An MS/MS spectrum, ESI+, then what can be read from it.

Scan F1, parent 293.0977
56.0499 3 C3H6N+
74.0602 3 C3H8NO+
86.0602 7 C4H8NO+
88.0393 3 C3H6NO2+
114.0548 11 C5H8NO2+
132.0655 72 C5H10NO3+
160.0604 100 C6H10NO4+ (piece *CCN(CC(=O)O)CC(=O)O)
233.1270 5
293.0989 6 C10H17N2O8+ precursor
Call: C10H16N2O8, seen as [M+H]+. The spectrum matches EDTA, O=C(O)CN(CCN(CC(=O)O)CC(=O)O)CC(=O)O (MSI level 2). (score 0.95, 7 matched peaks). RT 166 s.

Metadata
Sample origin: Mus musculus
MS platform: Q Exactive
Treatment: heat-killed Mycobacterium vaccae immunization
Social defeat: no (home cage control)
Method: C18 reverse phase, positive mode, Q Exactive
Latitude and longitude as deposited: 40.10 N, 107.25 W
Setting: normal light:dark cycle
Strain: C57BL/6N
Time: day 64
Material: blood plasma
Project: ONR Primary - plasma
